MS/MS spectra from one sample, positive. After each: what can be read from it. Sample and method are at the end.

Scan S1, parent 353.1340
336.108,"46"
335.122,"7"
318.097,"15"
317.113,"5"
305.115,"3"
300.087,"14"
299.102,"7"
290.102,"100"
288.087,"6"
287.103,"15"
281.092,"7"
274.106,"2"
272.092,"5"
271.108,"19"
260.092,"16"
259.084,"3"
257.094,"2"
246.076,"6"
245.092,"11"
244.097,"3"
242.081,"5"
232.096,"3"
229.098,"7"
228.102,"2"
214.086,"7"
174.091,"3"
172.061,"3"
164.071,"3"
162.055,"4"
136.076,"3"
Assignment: The ion is C16H21N2O7+. RT 2.9 min.
Annotated peaks: m/z 214.086 C13H12NO2+; m/z 229.098 C13H13N2O2+; m/z 245.092 C13H13N2O3+; m/z 246.076 C13H12NO4+; m/z 260.092 C14H14NO4+; m/z 271.108 C15H15N2O3+; m/z 272.092 C15H14NO4+; m/z 281.092 C16H13N2O3+; m/z 287.103 C15H15N2O4+; m/z 288.087 C15H14NO5+; m/z 290.102 C15H16NO5+; m/z 300.087 C16H14NO5+; m/z 318.097 C16H16NO6+; m/z 336.108 C16H18NO7+

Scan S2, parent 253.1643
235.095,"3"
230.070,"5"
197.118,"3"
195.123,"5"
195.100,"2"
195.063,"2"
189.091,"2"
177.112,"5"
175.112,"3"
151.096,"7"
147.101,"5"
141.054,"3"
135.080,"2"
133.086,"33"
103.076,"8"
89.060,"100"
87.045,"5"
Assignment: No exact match. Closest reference: Tetraethyleneglycol monobutyl ether, CCCCOCCOCCOCCOCCO ([M+H]+ 251.1853), shifted by +1.9793 (+O -CH2). Formula C11H24O6, [M+H]+. The link is tentative. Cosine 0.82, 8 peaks. RT 3.0 min.
Annotated peaks: m/z 87.045 C4H7O2+; m/z 89.060 C4H9O2+; m/z 103.076 C5H11O2+; m/z 133.086 C6H13O3+; m/z 147.101 C7H15O3+; m/z 151.096 C6H15O4+; m/z 177.112 C8H17O4+; m/z 195.123 C8H19O5+

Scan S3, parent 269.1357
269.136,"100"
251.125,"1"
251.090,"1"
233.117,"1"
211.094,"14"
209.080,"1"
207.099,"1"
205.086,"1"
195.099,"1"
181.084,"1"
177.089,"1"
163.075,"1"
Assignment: C12H22NaO5+; most likely C12H22O5 as [M+Na]+. No structure assigned. Class: Organooxygen compounds. RT 3.0 min.
Annotated peaks: m/z 163.075 C10H11O2+; m/z 177.089 C9H14NaO2+; m/z 181.084 C8H14NaO3+; m/z 195.099 C9H16NaO3+; m/z 207.099 C10H16NaO3+; m/z 211.094 C9H16NaO4+; m/z 269.136 C12H22NaO5+ precursor

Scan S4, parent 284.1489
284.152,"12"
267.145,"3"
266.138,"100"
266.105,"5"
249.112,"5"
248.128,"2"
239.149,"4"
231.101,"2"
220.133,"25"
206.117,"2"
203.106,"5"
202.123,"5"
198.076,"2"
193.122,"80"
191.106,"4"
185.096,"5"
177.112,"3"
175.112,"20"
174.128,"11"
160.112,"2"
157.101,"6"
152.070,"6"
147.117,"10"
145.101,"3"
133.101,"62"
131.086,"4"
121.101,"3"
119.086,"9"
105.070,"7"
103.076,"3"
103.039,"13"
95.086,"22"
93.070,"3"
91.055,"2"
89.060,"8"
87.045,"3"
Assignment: Level 3: related to the [M+H]+ ion of 3-Pyrrolidineacetic acid, 2-carboxy-4-[(1Z,3E,5R)-5-carboxy-1-methyl-1,3-hexadien-1-yl]-, (2S,3S,4S)-, CC(=CC=CC(C)C(=O)O)C1CNC(C(=O)O)C1CC(=O)O, with -CO (-27.9949 Da). Ion C14H22NO5+, neutral C14H21NO5. Treat the relationship as a lead only. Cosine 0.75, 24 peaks. RT 3.0 min.
Annotated peaks: m/z 93.070 C7H9+; m/z 95.086 C7H11+; m/z 105.070 C8H9+; m/z 119.086 C9H11+; m/z 131.086 C10H11+; m/z 133.101 C10H13+; m/z 145.101 C11H13+; m/z 147.117 C11H15+; m/z 152.070 C8H10NO2+; m/z 157.101 C12H13+; m/z 174.128 C12H16N+; m/z 175.112 C12H15O+; m/z 185.096 C13H13O+; m/z 191.106 C12H15O2+; m/z 193.122 C12H17O2+; m/z 198.076 C9H12NO4+; m/z 202.123 C13H16NO+; m/z 203.106 C13H15O2+; m/z 220.133 C13H18NO2+; m/z 248.128 C14H18NO3+; m/z 266.138 C14H20NO4+; m/z 284.152 C14H22NO5+ precursor

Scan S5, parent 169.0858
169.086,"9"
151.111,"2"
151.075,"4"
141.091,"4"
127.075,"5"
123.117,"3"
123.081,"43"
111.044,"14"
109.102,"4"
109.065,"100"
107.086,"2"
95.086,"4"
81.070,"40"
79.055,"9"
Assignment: The ion is C9H13O3+. RT 3.1 min.
Annotated peaks: m/z 79.055 C6H7+; m/z 81.070 C6H9+; m/z 109.065 C7H9O+; m/z 111.044 C6H7O2+; m/z 127.075 C7H11O2+; m/z 141.091 C8H13O2+; m/z 169.086 C9H13O3+ precursor

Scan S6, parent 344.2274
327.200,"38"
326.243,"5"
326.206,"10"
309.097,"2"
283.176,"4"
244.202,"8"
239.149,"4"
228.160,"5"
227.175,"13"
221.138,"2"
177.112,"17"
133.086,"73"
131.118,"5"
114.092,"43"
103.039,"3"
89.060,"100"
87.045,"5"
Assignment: The ion is C14H34NO8+. Class: Organooxygen compounds. RT 3.1 min.
Annotated peaks: m/z 87.045 C4H7O2+; m/z 89.060 C4H9O2+; m/z 133.086 C6H13O3+; m/z 177.112 C8H17O4+; m/z 228.160 C12H22NO3+

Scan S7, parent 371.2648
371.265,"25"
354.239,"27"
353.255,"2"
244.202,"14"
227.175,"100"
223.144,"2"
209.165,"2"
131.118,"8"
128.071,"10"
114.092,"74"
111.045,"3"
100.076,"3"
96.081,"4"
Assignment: C18H35N4O4+; most likely C18H34N4O4 as [M+H]+. No structure assigned. Class: Fatty Acyls. RT 3.2 min.
Annotated peaks: m/z 114.092 C6H12NO+; m/z 128.071 C6H10NO2+; m/z 131.118 C6H15N2O+; m/z 227.175 C12H23N2O2+; m/z 244.202 C12H26N3O2+; m/z 354.239 C18H32N3O4+; m/z 371.265 C18H35N4O4+ precursor
Possible structures for C18H34N4O4 [M+H]+ (probability): 0.22 NC(=O)CCCCCNC(=O)CCCCCNC(=O)CCCCC(N)=O (in silico); 0.78 not listed

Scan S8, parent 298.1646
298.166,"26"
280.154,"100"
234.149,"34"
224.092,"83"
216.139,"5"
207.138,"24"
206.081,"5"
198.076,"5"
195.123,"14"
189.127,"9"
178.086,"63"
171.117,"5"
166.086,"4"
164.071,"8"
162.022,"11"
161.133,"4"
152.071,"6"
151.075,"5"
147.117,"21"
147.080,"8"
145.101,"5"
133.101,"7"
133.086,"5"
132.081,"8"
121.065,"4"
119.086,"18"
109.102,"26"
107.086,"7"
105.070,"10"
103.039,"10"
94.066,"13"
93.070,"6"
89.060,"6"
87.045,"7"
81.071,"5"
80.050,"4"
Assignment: C15H24NO5+; most likely C15H23NO5 as [M+H]+. No structure assigned. RT 3.2 min.
Annotated peaks: m/z 81.071 C6H9+; m/z 87.045 C4H7O2+; m/z 89.060 C4H9O2+; m/z 93.070 C7H9+; m/z 94.066 C6H8N+; m/z 103.039 C4H7O3+; m/z 105.070 C8H9+; m/z 107.086 C8H11+; m/z 109.102 C8H13+; m/z 119.086 C9H11+; m/z 132.081 C9H10N+; m/z 133.086 C6H13O3+; m/z 133.101 C10H13+; m/z 145.101 C11H13+; m/z 147.080 C10H11O+; m/z 147.117 C11H15+; m/z 151.075 C9H11O2+; m/z 152.071 C8H10NO2+; m/z 164.071 C9H10NO2+; m/z 171.117 C13H15+; m/z 178.086 C10H12NO2+; m/z 189.127 C13H17O+; m/z 195.123 C8H19O5+; m/z 198.076 C9H12NO4+; m/z 207.138 C13H19O2+; m/z 216.139 C14H18NO+; m/z 224.092 C11H14NO4+; m/z 234.149 C14H20NO2+; m/z 280.154 C15H22NO4+; m/z 298.166 C15H24NO5+ precursor

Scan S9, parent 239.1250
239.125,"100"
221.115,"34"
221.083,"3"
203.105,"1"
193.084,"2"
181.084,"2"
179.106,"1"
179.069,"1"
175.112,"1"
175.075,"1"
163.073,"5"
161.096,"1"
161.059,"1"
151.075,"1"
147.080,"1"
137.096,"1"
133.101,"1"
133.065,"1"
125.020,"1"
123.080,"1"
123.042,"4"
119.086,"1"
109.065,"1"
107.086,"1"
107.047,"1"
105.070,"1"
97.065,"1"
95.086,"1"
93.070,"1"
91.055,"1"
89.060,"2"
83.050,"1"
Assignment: C11H20NaO4+; most likely C11H20O4 as [M+Na]+. No structure assigned. RT 3.2 min.
Annotated peaks: m/z 89.060 C4H9O2+; m/z 123.042 C5H8NaO2+; m/z 163.073 C8H12NaO2+; m/z 181.084 C8H14NaO3+; m/z 193.084 C9H14NaO3+; m/z 221.115 C11H18NaO3+; m/z 239.125 C11H20NaO4+ precursor

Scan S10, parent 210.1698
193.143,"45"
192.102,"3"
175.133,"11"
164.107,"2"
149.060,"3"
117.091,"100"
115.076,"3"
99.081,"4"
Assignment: C9H24NO4+; most likely C9H20O4 as [M+NH4]+. No structure assigned. Class: Organooxygen compounds. RT 3.3 min.
Annotated peaks: m/z 117.091 C6H13O2+; m/z 175.133 C9H19O3+; m/z 193.143 C9H21O4+
Possible structures for C9H20O4 [M+NH4]+ (probability): 0.12 1-[2-(2-hydroxypropoxy)propoxy]propan-2-ol, CC(O)COCC(C)OCC(C)O; 0.08 3-[3-(3-hydroxypropoxy)propoxy]propan-1-ol, OCCCOCCCOCCCO; 0.80 not listed

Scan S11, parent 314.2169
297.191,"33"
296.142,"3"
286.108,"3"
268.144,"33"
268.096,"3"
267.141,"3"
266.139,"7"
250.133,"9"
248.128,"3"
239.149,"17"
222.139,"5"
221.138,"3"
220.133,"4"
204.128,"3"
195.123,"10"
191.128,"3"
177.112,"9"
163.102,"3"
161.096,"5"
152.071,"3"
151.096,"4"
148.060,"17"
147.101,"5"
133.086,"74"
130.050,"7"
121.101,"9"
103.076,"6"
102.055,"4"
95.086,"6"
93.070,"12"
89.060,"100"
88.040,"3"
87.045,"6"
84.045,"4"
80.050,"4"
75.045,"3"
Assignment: C13H32NO7+; most likely C13H28O7 as [M+NH4]+. No structure assigned. Class: Organooxygen compounds. RT 3.3 min.
Annotated peaks: m/z 87.045 C4H7O2+; m/z 89.060 C4H9O2+; m/z 93.070 C7H9+; m/z 95.086 C7H11+; m/z 103.076 C5H11O2+; m/z 133.086 C6H13O3+; m/z 147.101 C7H15O3+; m/z 161.096 C11H13O+; m/z 195.123 C8H19O5+; m/z 239.149 C10H23O6+; m/z 297.191 C13H29O7+
Possible structures for C13H28O7 [M+NH4]+ (probability): 0.30 OCCCOCCOCCOCCOCCOCCO; 0.30 hexaethylene glycol monomethyl ether, COCCOCCOCCOCCOCCOCCO; 0.06 CC(O)COCCOCCOCCOCCOCCO; 0.34 not listed

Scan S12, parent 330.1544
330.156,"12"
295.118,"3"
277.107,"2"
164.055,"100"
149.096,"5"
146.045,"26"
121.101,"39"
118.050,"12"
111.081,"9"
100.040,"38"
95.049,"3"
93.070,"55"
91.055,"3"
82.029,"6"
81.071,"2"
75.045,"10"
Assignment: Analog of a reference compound (CC(=CCNC(CCC(=O)O)C(=O)O)CCC=C(C)C(=O)O); mass difference +15.9949, +O. That gives C15H23NO7 ([M+H]+). Probably an extra oxygen (hydroxylated or oxidized form); the site is not known. RT 3.4 min.
Annotated peaks: m/z 75.045 C3H7O2+; m/z 81.071 C6H9+; m/z 91.055 C7H7+; m/z 93.070 C7H9+; m/z 95.049 C6H7O+; m/z 100.040 C4H6NO2+; m/z 111.081 C7H11O+; m/z 118.050 C4H8NO3+; m/z 146.045 C5H8NO4+; m/z 149.096 C10H13O+; m/z 164.055 C5H10NO5+; m/z 330.156 C15H24NO7+ precursor

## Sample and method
Source given for the study: environmental samples
Mass spectrometer: Q Exactive
Sample: method: positive mode
Title: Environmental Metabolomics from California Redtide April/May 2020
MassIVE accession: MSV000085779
